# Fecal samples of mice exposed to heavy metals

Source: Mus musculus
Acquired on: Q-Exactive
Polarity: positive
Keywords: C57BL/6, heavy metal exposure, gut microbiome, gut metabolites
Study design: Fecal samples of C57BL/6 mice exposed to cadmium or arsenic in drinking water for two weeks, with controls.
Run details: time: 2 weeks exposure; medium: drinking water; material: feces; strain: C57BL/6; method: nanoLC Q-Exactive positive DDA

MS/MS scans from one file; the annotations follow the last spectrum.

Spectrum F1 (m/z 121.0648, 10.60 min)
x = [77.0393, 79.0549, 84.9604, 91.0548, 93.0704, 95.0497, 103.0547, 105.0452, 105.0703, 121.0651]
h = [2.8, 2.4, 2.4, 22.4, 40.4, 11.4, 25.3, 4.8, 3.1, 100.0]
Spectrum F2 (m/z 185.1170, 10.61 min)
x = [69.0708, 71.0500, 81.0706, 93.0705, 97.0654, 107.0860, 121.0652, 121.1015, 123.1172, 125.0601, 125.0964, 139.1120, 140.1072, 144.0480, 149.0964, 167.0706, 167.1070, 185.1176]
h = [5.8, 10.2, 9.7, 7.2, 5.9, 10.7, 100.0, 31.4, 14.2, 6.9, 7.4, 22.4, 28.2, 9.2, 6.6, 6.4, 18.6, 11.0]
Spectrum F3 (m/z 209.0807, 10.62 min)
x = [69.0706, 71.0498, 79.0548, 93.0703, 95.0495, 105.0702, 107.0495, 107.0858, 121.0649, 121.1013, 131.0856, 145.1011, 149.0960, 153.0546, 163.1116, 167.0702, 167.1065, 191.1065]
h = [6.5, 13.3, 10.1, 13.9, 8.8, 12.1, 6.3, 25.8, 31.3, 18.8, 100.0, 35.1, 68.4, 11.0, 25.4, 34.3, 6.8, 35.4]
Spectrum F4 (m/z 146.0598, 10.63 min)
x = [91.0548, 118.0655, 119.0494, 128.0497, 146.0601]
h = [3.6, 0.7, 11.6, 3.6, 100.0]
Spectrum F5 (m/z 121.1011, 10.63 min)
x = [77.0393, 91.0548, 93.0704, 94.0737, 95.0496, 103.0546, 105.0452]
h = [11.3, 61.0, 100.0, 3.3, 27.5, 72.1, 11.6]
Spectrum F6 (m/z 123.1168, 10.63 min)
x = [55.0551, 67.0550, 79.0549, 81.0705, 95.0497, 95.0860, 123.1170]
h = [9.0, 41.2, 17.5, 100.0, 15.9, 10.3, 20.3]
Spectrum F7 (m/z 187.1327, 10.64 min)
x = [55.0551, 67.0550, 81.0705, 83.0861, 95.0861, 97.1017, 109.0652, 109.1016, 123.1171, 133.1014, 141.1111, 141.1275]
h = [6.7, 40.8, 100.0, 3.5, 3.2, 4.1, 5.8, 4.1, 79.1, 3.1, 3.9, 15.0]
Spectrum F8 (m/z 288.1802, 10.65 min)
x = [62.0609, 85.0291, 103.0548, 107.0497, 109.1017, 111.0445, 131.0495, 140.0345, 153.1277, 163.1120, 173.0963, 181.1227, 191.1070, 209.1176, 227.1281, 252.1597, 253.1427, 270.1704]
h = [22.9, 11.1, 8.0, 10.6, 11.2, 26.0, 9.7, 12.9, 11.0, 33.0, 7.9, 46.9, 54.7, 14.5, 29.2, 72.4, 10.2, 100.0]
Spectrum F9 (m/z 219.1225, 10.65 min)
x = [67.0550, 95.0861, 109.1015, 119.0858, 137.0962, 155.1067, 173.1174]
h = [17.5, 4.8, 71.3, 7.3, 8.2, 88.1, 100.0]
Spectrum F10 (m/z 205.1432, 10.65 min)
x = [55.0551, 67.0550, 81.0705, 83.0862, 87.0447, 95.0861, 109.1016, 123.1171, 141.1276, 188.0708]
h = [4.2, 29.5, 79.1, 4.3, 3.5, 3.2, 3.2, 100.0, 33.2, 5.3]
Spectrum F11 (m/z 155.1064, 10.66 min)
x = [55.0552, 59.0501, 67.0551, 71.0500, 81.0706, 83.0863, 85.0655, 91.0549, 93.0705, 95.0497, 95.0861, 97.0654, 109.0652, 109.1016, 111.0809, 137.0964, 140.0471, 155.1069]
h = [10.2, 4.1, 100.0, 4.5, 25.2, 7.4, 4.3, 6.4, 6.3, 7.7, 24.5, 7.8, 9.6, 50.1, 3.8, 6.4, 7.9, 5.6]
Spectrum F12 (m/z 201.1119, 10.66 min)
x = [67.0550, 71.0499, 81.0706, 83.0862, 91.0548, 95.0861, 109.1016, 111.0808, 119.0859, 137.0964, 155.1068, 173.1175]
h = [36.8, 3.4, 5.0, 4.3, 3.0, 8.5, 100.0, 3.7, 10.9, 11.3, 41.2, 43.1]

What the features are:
F1 (121.0648): The ion is C8H9O+. (p = 1.00).
Fragment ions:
  77.0393 C6H5+ (loss of C2H4O)
  79.0549 C6H7+ (loss of C2H2O)
  91.0548 C7H7+ (loss of CH2O)
  93.0704 C7H9+ (loss of CO)
  95.0497 C6H7O+ (loss of C2H2)
  103.0547 C8H7+ (loss of H2O)
  121.0651 C8H9O+ (precursor)
F2 (185.1170): C10H17O3+; most likely C10H16O3 as [M+H]+. No structure assigned.
Fragment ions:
  69.0708 C5H9+
  71.0500 C4H7O+
  81.0706 C6H9+
  93.0705 C7H9+ (loss of C3H8O3)
  97.0654 C6H9O+ (loss of C4H8O2)
  107.0860 C8H11+ (loss of C2H6O3)
  121.0652 C8H9O+ (loss of C2H8O2)
  121.1015 C9H13+ (loss of CH2O2 + H2O)
  123.1172 C9H15+ (loss of CH2O3)
  125.0601 C7H9O2+ (loss of C3H8O)
  125.0964 C8H13O+ (loss of C2H4O2)
  139.1120 C9H15O+ (loss of CH2O2)
  149.0964 C10H13O+ (loss of 2 H2O)
  167.1070 C10H15O2+ (loss of H2O)
  185.1176 C10H17O3+ (precursor)
F3 (209.0807): The ion is C11H13O4+.
Fragment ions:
  69.0706 C5H9+
  71.0498 C4H7O+
  79.0548 C6H7+
  93.0703 C7H9+
  95.0495 C6H7O+
  105.0702 C8H9+
  107.0495 C7H7O+
  107.0858 C8H11+
  121.0649 C8H9O+ (loss of C3H4O3)
  121.1013 C9H13+ (loss of C2O4)
  131.0856 C10H11+ (loss of CH2O4)
  153.0546 C8H9O3+ (loss of C3H4O)
  167.0702 C9H11O3+ (loss of C2H2O)
F4 (146.0598): The ion is C9H8NO+. (p = 1.00).
Fragment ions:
  91.0548 C7H7+ (loss of C2HNO)
  118.0655 C8H8N+ (loss of CO)
  119.0494 C8H7O+ (loss of HCN)
  128.0497 C9H6N+ (loss of H2O)
  146.0601 C9H8NO+ (precursor)
F5 (121.1011): The ion is C9H13+.
Fragment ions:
  77.0393 C6H5+ (loss of C3H8)
  91.0548 C7H7+ (loss of C2H6)
  93.0704 C7H9+ (loss of C2H4)
Possible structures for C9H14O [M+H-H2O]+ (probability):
  2-methylocta-3,5,7-trien-2-ol, C=CC=CC=CC(C)(C)O (6%)
  nona-3,5,7-trien-2-ol, CC=CC=CC=CC(C)O (6%)
  2,6-dimethylhept-5-en-3-yn-2-ol, CC(C)=CC#CC(C)(C)O (4%)
  none of these (84%)
F6 (123.1168): The ion is C9H15+. May be an in-source fragment of F7.
Fragment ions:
  55.0551 C4H7+ (loss of C5H8)
  67.0550 C5H7+ (loss of C4H8)
  79.0549 C6H7+ (loss of C3H8)
  81.0705 C6H9+ (loss of C3H6)
  95.0860 C7H11+ (loss of C2H4)
  123.1170 C9H15+ (precursor)
F7 (187.1327): C10H19O3+; most likely C10H18O3 as [M+H]+. No structure assigned.
Fragment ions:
  55.0551 C4H7+
  67.0550 C5H7+
  81.0705 C6H9+
  97.1017 C7H13+ (loss of C3H6O3)
  109.0652 C7H9O+ (loss of C3H10O2)
  109.1016 C8H13+ (loss of C2H6O3)
  123.1171 C9H15+ (loss of CH2O2 + H2O)
  141.1275 C9H17O+ (loss of CH2O2)
F8 (288.1802): C14H26NO5+; most likely C14H25NO5 as [M+H]+. No structure assigned.
Fragment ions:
  62.0609 C2H8NO+
  85.0291 C4H5O2+
  103.0548 C8H7+
  107.0497 C7H7O+
  109.1017 C8H13+
  111.0445 C6H7O2+
  131.0495 C9H7O+
  140.0345 C6H6NO3+
  153.1277 C10H17O+
  163.1120 C11H15O+
  173.0963 C12H13O+
  181.1227 C11H17O2+
  191.1070 C12H15O2+ (loss of C2H11NO3)
  209.1176 C12H17O3+ (loss of C2H9NO2)
  227.1281 C12H19O4+ (loss of C2H7NO)
  252.1597 C14H22NO3+ (loss of 2 H2O)
  270.1704 C14H24NO4+ (loss of H2O)
Possible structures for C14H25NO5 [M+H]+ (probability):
  O=C(O)CCCCCCCC(=O)CCC(=O)NCCO (31%)
  none of these (69%)
F9 (219.1225): C10H19O5+; most likely C10H18O5 as [M+H]+. No structure assigned. (p = 1.00).
Fragment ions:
  67.0550 C5H7+
  95.0861 C7H11+
  109.1015 C8H13+
  119.0858 C9H11+
  137.0962 C9H13O+ (loss of CH6O4)
  155.1067 C9H15O2+ (loss of CH2O2 + H2O)
  173.1174 C9H17O3+ (loss of CH2O2)
Possible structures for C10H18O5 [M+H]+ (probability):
  2-Hydroxydecanedioic acid, O=C(O)CCCCCCCC(O)C(=O)O (44%)
  none of these (56%)
F10 (205.1432): C10H21O4+; most likely C10H20O4 as [M+H]+. No structure assigned.
Fragment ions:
  55.0551 C4H7+
  67.0550 C5H7+
  81.0705 C6H9+
  83.0862 C6H11+
  123.1171 C9H15+ (loss of CH6O4)
  141.1276 C9H17O+ (loss of CH2O2 + H2O)
Possible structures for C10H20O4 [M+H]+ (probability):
  2,10-dihydroxydecanoic acid, O=C(O)C(O)CCCCCCCCO (16%)
  none of these (84%)
F11 (155.1064): The ion is C9H15O2+. May be an in-source fragment. (p = 1.00) May be an in-source fragment of F9.
Fragment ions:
  55.0552 C4H7+
  59.0501 C3H7O+ (loss of C6H8O)
  67.0551 C5H7+ (loss of C4H8O2)
  71.0500 C4H7O+ (loss of C5H8O)
  81.0706 C6H9+ (loss of C3H6O2)
  83.0863 C6H11+ (loss of C3H4O2)
  85.0655 C5H9O+ (loss of C4H6O)
  91.0549 C7H7+ (loss of C2H8O2)
  93.0705 C7H9+ (loss of C2H6O2)
  95.0497 C6H7O+ (loss of C3H8O)
  95.0861 C7H11+ (loss of C2H4O2)
  97.0654 C6H9O+ (loss of C3H6O)
  109.0652 C7H9O+ (loss of C2H6O)
  109.1016 C8H13+ (loss of CH2O2)
  137.0964 C9H13O+ (loss of H2O)
  155.1069 C9H15O2+ (precursor)
F12 (201.1119): The ion is C10H17O4+. May be an in-source fragment. (p = 1.00).
Fragment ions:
  67.0550 C5H7+
  81.0706 C6H9+
  83.0862 C6H11+
  95.0861 C7H11+
  109.1016 C8H13+ (loss of C2H4O4)
  119.0859 C9H11+ (loss of CH6O4)
  137.0964 C9H13O+ (loss of CH2O2 + H2O)
  155.1068 C9H15O2+ (loss of CH2O2)
  173.1175 C9H17O3+ (loss of CO)
